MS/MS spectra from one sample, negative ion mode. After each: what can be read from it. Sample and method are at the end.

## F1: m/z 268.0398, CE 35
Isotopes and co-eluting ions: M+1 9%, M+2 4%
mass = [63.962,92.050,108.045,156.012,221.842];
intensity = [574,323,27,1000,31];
assignment = ["","C6H6N-","","C6H6NO2S-",""]
-> Likely formula C10H11N3O4S ([M-H]-, ion C10H10N3O4S-). Likely class: Benzene and substituted derivatives. It comes off at 369 s.
Possible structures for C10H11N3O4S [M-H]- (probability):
  5-Hydroxysulfamethoxazole, Nc1ccc(S(=O)(=O)Nc2cc(CO)on2)cc1 (0.12)
  other (0.88)

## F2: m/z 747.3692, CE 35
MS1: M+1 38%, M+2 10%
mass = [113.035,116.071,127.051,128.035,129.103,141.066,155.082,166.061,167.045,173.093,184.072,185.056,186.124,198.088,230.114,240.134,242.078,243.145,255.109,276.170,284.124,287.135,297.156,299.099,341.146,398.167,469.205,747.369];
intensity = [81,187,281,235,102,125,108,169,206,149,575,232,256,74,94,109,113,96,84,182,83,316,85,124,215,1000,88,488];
assignment = ["C4H5N2O2-","C5H10NO2-","C5H7N2O2-","C5H6NO3-","C6H13N2O-","C6H9N2O2-","C7H11N2O2-","C7H8N3O2-","C7H7N2O3-","C7H13N2O3-","C7H10N3O3-","C7H9N2O4-","C8H16N3O2-","C8H12N3O3-","","C11H18N3O3-","","C10H19N4O3-","","C15H22N3O2-","","","C14H17N8-","","C15H17N8O2-","","","C34H51N8O11- precursor"]
-> Likely formula C34H52N8O11 ([M-H]-, ion C34H51N8O11-). Likely class: Polypeptides. It comes off at 390 s.

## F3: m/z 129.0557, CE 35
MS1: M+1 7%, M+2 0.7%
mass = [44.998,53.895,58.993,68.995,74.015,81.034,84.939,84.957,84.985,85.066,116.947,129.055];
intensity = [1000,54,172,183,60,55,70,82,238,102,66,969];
assignment = ["CHO2- (C5H8O lost)","","","","","C5H5O- (CH4O2 lost)","","","","C5H9O- (CO2 lost)","","C6H9O3- precursor"]
-> The ion is C6H9O3-. It comes off at 399 s.

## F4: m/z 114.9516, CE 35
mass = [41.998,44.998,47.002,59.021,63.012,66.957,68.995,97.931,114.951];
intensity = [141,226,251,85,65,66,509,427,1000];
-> No annotation. It comes off at 358 s.

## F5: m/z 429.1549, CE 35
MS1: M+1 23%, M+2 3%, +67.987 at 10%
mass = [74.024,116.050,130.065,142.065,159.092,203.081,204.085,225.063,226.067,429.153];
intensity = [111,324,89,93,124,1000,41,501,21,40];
assignment = ["C2H4NO2-","C8H6N-","C9H8N-","C10H8N-","C10H11N2-","C11H11N2O2-","","C11H10N2NaO2-","","C22H22N4NaO4- precursor"]
-> The ion is C22H22N4NaO4-. This ion alone may not settle the call. It comes off at 345 s.

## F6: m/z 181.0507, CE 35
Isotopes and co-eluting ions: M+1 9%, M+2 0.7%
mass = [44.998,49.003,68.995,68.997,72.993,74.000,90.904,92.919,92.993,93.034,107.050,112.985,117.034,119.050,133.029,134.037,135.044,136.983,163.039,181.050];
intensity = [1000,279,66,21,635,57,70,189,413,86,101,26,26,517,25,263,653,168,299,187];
assignment = ["CHO2-","","","","C2HO3-","","","","","C6H5O- (C3H4O3 lost)","C7H7O- (C2H2O3 lost)","","C8H5O- (CH2O2 + H2O lost)","C8H7O- (CH2O3 lost)","","C8H6O2-•","C8H7O2- (CH2O2 lost)","","C9H7O3- (H2O lost)","C9H9O4- precursor"]
-> C9H10O4, [M-H]-: Hydroxyphenyllactic acid or an isomer (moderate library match). O=C(O)C(O)Cc1ccc(O)cc1 Ambiguous: 4-Hydroxyphenyllactic acid (CC(O)(C(=O)O)c1ccc(O)cc1) fits too. Class: Phenylpropanoids and polyketides > Phenylpropanoic acids. It comes off at 352 s.

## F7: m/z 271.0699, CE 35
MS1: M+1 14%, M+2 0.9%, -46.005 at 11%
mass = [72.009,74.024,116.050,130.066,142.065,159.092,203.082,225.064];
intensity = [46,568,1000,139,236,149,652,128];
assignment = ["C2H2NO2-","C2H4NO2-","C8H6N-","C9H8N-","C10H8N-","C10H11N2-","C11H11N2O2- (CHNaO2 lost)","C11H10N2NaO2- (CH2O2 lost)"]
-> The ion is C12H12N2NaO4-. Likely class: Indoles and derivatives. This ion alone may not settle the call. It comes off at 345 s.

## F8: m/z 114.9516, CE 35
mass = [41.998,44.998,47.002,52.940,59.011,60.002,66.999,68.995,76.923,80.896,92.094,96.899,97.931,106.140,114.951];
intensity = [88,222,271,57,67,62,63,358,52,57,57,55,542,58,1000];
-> Unassigned. It comes off at 365 s.

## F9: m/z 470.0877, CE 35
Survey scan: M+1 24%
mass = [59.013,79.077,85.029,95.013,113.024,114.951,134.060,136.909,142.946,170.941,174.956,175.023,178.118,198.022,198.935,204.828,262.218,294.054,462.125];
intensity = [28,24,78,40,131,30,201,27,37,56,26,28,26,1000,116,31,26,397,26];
assignment = ["","","C4H5O2-","C5H3O2-","C5H5O3-","","C8H8NO-","","","","","","","C8H8NO3S-","","","","C12H12N3O4S-",""]
-> Likely formula C18H21N3O10S ([M-H]-, ion C18H20N3O10S-). Likely class: Organooxygen compounds. It comes off at 368 s.
Possible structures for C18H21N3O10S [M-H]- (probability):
  CC(=O)Nc1ccc(S(=O)(=O)N(c2cc(C)on2)C2OC(C(=O)O)C(O)C(O)C2O)cc1 (in silico) (0.12)
  other (0.88)

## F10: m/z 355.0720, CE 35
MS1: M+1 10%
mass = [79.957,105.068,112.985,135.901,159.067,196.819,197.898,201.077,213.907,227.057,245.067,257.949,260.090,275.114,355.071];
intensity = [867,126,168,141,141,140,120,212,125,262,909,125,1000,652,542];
assignment = ["","","","","C8H7N4-","","","","","","C11H9N4O3-","","C12H12N4O3-•","C13H15N4O3- (SO3 lost)","C13H15N4O6S- precursor"]
-> Likely formula C13H16N4O6S ([M-H]-, ion C13H15N4O6S-). Likely class: Organic sulfuric acids and derivatives. It comes off at 356 s.

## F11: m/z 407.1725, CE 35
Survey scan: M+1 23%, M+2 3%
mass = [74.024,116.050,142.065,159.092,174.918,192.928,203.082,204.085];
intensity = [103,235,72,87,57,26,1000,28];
assignment = ["C2H4NO2-","C8H6N-","C10H8N-","C10H11N2-","","","C11H11N2O2-",""]
-> The ion is C22H23N4O4-. It comes off at 346 s.

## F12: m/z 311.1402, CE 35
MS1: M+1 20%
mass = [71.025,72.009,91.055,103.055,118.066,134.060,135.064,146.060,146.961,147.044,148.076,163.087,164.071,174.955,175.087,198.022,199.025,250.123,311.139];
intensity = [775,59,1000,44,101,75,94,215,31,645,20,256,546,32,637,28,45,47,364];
assignment = ["C2H3N2O-","C2H2NO2-","C7H7-","C8H7-","C8H8N-","C8H8NO-","","C9H8NO-","","C9H7O2-","","C9H11N2O-","C9H10NO2-","","C10H11N2O-","","","C17H16NO- (CH3NO2 lost)","C18H19N2O3- precursor"]
-> The ion is C18H19N2O3-. Likely class: Carboxylic acids and derivatives. It comes off at 399 s.

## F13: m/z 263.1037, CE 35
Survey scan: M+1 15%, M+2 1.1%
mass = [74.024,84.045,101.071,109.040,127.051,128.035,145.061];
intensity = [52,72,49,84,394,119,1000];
assignment = ["C2H4NO2- glycinate","C4H6NO-","C4H9N2O-","C5H5N2O-","C5H7N2O2-","C5H6NO3- from *C(CCC(=N)O)C(=O)O","C5H9N2O3-"]
-> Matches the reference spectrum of Phenylacetylglutamine. Formula C13H16N2O4, ion [M-H]-, structure N=C(O)CCC(N=C(O)Cc1ccccc1)C(=O)O. (Carboxylic acids and derivatives). It comes off at 385 s.

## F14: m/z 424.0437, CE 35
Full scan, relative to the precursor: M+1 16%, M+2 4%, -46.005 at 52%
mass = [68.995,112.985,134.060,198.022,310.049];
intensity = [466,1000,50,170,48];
assignment = ["CF3-","C2F3O2-","C8H8NO-","",""]
-> The ion is C14H13F3N3O7S-. Likely class: Benzene and substituted derivatives. This ion alone may not settle the call. It comes off at 398 s.

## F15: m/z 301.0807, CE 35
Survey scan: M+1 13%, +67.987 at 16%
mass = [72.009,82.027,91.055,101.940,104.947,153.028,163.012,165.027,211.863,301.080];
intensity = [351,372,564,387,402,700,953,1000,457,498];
assignment = ["C2H2NO2-","C2H5NNaO-","C7H7-","","","C4H6N2NaO3-","C5H4N2NaO3-","C5H6N2NaO3-","","C13H14N2NaO5- precursor"]
-> Asp-Phe, NC(CC(=O)O)C(=O)NC(Cc1ccccc1)C(=O)O or a close isomer (C13H16N2O5, [M+Na-2H]-). Likely class: Carboxylic acids and derivatives. This ion alone may not settle the call. It comes off at 352 s.

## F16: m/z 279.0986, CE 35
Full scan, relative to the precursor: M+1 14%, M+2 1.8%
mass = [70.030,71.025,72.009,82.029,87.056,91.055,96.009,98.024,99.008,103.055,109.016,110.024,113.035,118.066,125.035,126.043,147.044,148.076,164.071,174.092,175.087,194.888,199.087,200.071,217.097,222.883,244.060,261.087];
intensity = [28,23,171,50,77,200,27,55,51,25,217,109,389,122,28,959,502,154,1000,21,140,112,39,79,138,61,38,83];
assignment = ["","C2H3N2O-","C2H2NO2-","C4H4NO-","C3H7N2O-","C7H7- from *Cc1ccccc1","","C4H4NO2-","C4H3O3-","C8H7-","C5H3NO2-•","C5H4NO2-","C4H5N2O2-","C8H8N-","C5H5N2O2-","C5H6N2O2-•","C9H7O2- from *C(Cc1ccccc1)C(=O)O","C9H10NO-","C9H10NO2- from *NC(Cc1ccccc1)C(=O)O","C11H12NO-","C10H11N2O-","","C12H11N2O- (CH4O4 lost)","C12H10NO2- (CH5NO3 lost)","C12H13N2O2- (CH2O3 lost)","","C13H10NO4- (H2O + NH3 lost)","C13H13N2O4- (H2O lost)"]
-> C13H16N2O5, seen as [M-H]-. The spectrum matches Asp-Phe, c1cccc(CC(NC(=O)C(N)CC(=O)O)C(=O)O)c1 (MSI level 2). Compound class: Carboxylic acids and derivatives. It comes off at 351 s.

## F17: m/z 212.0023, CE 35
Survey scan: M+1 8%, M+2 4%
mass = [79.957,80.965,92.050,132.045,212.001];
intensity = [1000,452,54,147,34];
assignment = ["","HO3S-","C6H6N-","C8H6NO- (SO3 lost)","C8H6NO4S- precursor"]
-> Likely formula C8H7NO4S ([M-H]-, ion C8H6NO4S-). Likely class: Organic sulfuric acids and derivatives. It comes off at 397 s.
Possible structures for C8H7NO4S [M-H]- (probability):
  Indoxyl sulfate, O=S(=O)(O)Oc1c[nH]c2ccccc12 (0.30)
  O=S(=O)(O)Oc1ccc2[nH]ccc2c1 (in silico) (0.03)
  other (0.67)

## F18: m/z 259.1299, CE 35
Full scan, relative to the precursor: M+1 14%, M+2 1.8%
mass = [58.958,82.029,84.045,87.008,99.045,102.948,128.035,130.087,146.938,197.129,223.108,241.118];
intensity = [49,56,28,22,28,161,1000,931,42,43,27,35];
assignment = ["","C4H4NO-","","","","","C5H6NO3-","C6H12NO2-","","C10H17N2O2- (CH2O3 lost)","C11H15N2O3- (2 H2O lost)","C11H17N2O4- (H2O lost)"]
-> Level 2: gamma-Glutamylleucine | C11H20N2O5 | [M-H]- | CC(C)CC(NC(=O)CCC(N)C(=O)O)C(=O)O No standard was run, so an isomer is possible. It comes off at 361 s.

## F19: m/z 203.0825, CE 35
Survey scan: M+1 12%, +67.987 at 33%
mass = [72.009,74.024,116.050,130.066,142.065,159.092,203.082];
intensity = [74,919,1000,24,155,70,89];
assignment = ["C2H2NO2-","C2H4NO2- glycinate","C8H6N- from *c1c[nH]c2ccccc12","","C10H8N- (CH3NO2 lost)","C10H11N2- (CO2 lost)","C11H11N2O2- precursor"]
-> [M-H]-, C11H12N2O2, NC(Cc1c[nH]c2ccccc12)C(=O)O, Tryptophan [level 2]. Belongs to Indoles and derivatives. It comes off at 345 s.

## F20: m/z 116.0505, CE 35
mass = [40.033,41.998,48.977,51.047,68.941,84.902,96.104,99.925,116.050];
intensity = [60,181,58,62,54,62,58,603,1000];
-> Unassigned. It comes off at 347 s.

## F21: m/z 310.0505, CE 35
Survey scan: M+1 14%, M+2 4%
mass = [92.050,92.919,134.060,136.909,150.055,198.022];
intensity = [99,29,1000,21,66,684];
assignment = ["C6H6N-","","C8H8NO-","","C8H8NO2-","C8H8NO3S-"]
-> Likely formula C12H13N3O5S ([M-H]-, ion C12H12N3O5S-). It comes off at 396 s.
Possible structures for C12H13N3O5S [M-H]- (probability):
  N4-acetyl-5-hydroxysulfamethoxazole*, CC(=O)Nc1ccc(S(=O)(=O)Nc2cc(CO)on2)cc1 (0.19)
  COc1cc(NS(=O)(=O)c2ccc(NC(C)=O)cc2)no1 (in silico) (0.03)
  other (0.78)

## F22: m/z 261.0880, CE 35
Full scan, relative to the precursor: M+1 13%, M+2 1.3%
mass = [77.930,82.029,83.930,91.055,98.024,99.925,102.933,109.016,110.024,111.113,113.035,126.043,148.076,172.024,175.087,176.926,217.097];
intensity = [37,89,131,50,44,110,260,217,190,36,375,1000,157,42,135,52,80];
assignment = ["","C4H4NO-","","C7H7-","C4H4NO2-","","","C5H3NO2-•","C5H4NO2-","","C4H5N2O2-","C5H6N2O2-•","C9H10NO-","","C10H11N2O- (C3H2O3 lost)","","C12H13N2O2- (CO2 lost)"]
-> Likely formula C13H14N2O4 ([M-H]-, ion C13H13N2O4-). Likely class: Carboxylic acids and derivatives. It comes off at 351 s.
Possible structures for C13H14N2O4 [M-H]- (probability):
  O=C(O)CC1NC(=O)C(Cc2ccccc2)NC1=O (0.31)
  2-(3-amino-2,5-dioxopyrrolidin-1-yl)-3-phenylpropanoic acid, NC1CC(=O)N(C(Cc2ccccc2)C(=O)O)C1=O (0.12)
  other (0.57)

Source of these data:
Source: Homo sapiens
Instrument: Thermo Orbitrap Fusion Lumos Tribrid
Treatment: CD19 CAR T cell therapy
Clinical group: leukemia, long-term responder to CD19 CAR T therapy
Time: day 28 after CAR T infusion
Method: reversed-phase negative
Material: bone marrow serum
Run details: sample source: Bone marrow serum
Dataset: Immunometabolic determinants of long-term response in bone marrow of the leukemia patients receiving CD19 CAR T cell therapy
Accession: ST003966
